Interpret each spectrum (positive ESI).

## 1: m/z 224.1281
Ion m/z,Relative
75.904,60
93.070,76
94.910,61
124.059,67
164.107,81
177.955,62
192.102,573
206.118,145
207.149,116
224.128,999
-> The ion is C12H18NO3+. Confidence 1.00. It comes off at 2.4 min.
Fragment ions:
93.070 C7H9+
164.107 C10H14NO+ loss of C2H4O2
192.102 C11H14NO2+ loss of CH4O
206.118 C12H16NO2+ loss of H2O
224.128 precursor

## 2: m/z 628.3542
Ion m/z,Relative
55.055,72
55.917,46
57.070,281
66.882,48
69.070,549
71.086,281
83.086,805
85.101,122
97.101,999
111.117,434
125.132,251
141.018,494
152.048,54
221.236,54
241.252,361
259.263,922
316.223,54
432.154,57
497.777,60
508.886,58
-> C28H54NO14+; most likely C28H50O14 as [M+NH4]+. No structure assigned. Likely class: Fatty Acyls. Confidence 0.98. It comes off at 4.7 min.
Fragment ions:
55.055 C4H7+
57.070 C4H9+
69.070 C5H9+
71.086 C5H11+
83.086 C6H11+
85.101 C6H13+
97.101 C7H13+
111.117 C8H15+
125.132 C9H17+
141.018 C6H5O4+
241.252 C16H33O+
259.263 C16H35O2+

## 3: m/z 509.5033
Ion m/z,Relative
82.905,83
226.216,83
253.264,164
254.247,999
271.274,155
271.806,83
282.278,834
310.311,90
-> C32H65N2O2+; most likely C32H64N2O2 as [M+H]+. No structure assigned. Likely class: Fatty Acyls. Confidence 0.92. It comes off at 10.4 min.
Fragment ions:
226.216 C14H28NO+
253.264 C16H33N2+
254.247 C16H32NO+
271.274 C16H35N2O+
282.278 C18H36NO+
310.311 C20H40NO+
Structure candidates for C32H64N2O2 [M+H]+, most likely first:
N-[2-(tetradecanoylamino)ethyl]hexadecanamide, CCCCCCCCCCCCCCCC(=O)NCCNC(=O)CCCCCCCCCCCCC, p=0.50
not listed, p=0.50

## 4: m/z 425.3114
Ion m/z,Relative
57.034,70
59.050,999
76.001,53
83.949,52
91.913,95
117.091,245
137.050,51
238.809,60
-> PPG (7), CC(O)COC(C)COC(C)COC(C)COC(C)COC(C)COC(C)CO; C21H44O8, [M+H]+. No standard was run. Likely class: Organooxygen compounds. Confidence 0.95. It comes off at 4.2 min.
Fragment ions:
57.034 C3H5O+
59.050 C3H7O+
117.091 C6H13O2+
Structure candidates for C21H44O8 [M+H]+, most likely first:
PPG (7), CC(O)COC(C)COC(C)COC(C)COC(C)COC(C)COC(C)CO, p=0.95
not listed, p=0.05

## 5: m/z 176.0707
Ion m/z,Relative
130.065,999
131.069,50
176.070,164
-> C10H10NO2+; most likely C10H9NO2 as [M+H]+. No structure assigned. Confidence 0.98. It comes off at 3.2 min.
Fragment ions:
130.065 C9H8N+ loss of CH2O2
176.070 precursor
Structure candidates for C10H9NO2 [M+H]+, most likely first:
Indole-3-acetic acid, O=C(O)Cc1c[nH]c2ccccc12, p=0.27
not listed, p=0.73

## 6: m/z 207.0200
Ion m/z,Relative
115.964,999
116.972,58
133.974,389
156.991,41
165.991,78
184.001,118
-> No annotation. It comes off at 9.8 min.

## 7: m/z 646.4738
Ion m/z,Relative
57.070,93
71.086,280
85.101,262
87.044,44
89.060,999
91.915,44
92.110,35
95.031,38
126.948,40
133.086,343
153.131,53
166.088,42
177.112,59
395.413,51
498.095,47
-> C31H68NO12+; most likely C31H64O12 as [M+NH4]+. No structure assigned. Likely class: Organooxygen compounds. Confidence 0.95. It comes off at 5.9 min.
Fragment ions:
57.070 C4H9+
71.086 C5H11+
85.101 C6H13+
87.044 C4H7O2+
89.060 C4H9O2+
133.086 C6H13O3+
177.112 C8H17O4+
Structure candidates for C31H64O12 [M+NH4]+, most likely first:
CCCCCCCCCOCCOCCOCCOCCOCCOCCOCCOCCOCCOCCOCCO, p=0.45
not listed, p=0.55

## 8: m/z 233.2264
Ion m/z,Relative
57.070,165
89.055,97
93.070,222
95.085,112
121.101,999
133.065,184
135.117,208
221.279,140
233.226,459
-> The ion is C17H29+. Confidence 0.98. It comes off at 6.9 min.
Fragment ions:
57.070 C4H9+
93.070 C7H9+
95.085 C7H11+
121.101 C9H13+
135.117 C10H15+ loss of C7H14
233.226 precursor

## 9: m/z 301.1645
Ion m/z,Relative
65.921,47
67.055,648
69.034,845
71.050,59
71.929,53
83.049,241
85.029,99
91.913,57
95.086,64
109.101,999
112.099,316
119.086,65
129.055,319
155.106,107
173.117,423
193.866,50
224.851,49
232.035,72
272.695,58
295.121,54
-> The ion is C15H25O6+. Confidence 0.97. It comes off at 3.8 min.
Fragment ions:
67.055 C5H7+
69.034 C4H5O+
71.050 C4H7O+
83.049 C5H7O+
85.029 C4H5O2+
95.086 C7H11+
109.101 C8H13+
119.086 C9H11+
129.055 C6H9O3+
155.106 C9H15O2+
173.117 C9H17O3+

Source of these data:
Organism or sample type: Homo sapiens
Acquired on: Q Exactive
Sample metadata: material: blood plasma; extract: methanol-water (4:1); clinical group: healthy baseline; method: C18 positive mode Q Exactive; sampling clock time: 8:05; time: Visit2
Project: ONR Primary - Human-Plasma
Repository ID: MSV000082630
